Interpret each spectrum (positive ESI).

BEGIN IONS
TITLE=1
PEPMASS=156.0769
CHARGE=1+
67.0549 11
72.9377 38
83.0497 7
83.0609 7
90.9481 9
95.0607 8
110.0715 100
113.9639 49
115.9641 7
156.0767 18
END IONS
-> [M+H]+ of C6H9N3O2: histidine, NC(Cc1c[nH]cn1)C(=O)O. Class: Carboxylic acids and derivatives. RT = 33 s.
Ranked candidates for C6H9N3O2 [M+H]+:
histidine, NC(Cc1c[nH]cn1)C(=O)O: 0.91
none of these: 0.09
Peak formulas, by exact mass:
m/z 67.0549 C5H7+
m/z 83.0497 C5H7O+
m/z 83.0609 C4H7N2+ from *Cc1c[nH]cn1
m/z 95.0607 C5H7N2+
m/z 110.0715 C5H8N3+ histidine immonium
m/z 156.0767 C6H10N3O2+ (precursor)

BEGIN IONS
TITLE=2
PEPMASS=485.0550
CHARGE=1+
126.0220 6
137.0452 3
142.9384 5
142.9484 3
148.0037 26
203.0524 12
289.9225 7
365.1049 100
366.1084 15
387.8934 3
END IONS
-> Unassigned. RT = 38 s

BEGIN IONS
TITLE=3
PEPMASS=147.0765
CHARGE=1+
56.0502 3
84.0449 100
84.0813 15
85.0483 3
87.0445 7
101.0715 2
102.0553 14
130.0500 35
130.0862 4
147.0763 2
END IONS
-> Neutral formula C5H10N2O3 ([M+H]+); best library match Glutamine, SMILES N=C(O)CCC(N)C(=O)O. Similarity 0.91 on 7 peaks. RT = 39 s.
Peak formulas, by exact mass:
m/z 56.0502 C3H6N+
m/z 84.0449 C4H6NO+
m/z 101.0715 C4H9N2O+
m/z 102.0553 C4H8NO2+
m/z 130.0500 C5H8NO3+
m/z 147.0763 C5H11N2O3+ (precursor)

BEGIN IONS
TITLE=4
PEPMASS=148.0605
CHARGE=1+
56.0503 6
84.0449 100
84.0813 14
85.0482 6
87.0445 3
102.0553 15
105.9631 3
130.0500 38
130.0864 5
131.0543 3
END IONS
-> [M+H]+, C5H9NO4, C(N)(CCC(=O)O)C(=O)O, glutamic acid [level 2]. Belongs to Organic acids and derivatives > Carboxylic acids and derivatives. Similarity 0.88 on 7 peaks. RT = 41 s.
Peak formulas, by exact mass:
m/z 56.0503 C3H6N+
m/z 84.0449 C4H6NO+
m/z 102.0553 C4H8NO2+
m/z 130.0500 C5H8NO3+

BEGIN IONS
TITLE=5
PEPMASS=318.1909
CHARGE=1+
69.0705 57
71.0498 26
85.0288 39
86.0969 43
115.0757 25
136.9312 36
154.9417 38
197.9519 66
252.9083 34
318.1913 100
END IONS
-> Level 3: CAR 8:1;O2 | C15H27NO6 | [M+H]+. The places of the oxygens and of any double bond are not determined. RT = 44 s.
Peak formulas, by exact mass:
m/z 69.0705 C5H9+
m/z 71.0498 C4H7O+
m/z 85.0288 C4H5O2+
m/z 86.0969 C5H12N+
m/z 115.0757 C6H11O2+
m/z 318.1913 C15H28NO6+ (precursor)

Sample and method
Source: Mus musculus
Mass spectrometer: Q Exactive
Preparation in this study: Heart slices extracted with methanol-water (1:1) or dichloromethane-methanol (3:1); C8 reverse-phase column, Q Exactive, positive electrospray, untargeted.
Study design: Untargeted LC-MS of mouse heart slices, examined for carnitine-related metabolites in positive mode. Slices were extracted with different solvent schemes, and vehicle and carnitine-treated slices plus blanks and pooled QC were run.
Run details: extract: methanol-water (1:1); material: heart slices; method: C8 column, positive mode, Q Exactive; latitude and longitude as deposited: 35.19 N, 97.44 W
Title: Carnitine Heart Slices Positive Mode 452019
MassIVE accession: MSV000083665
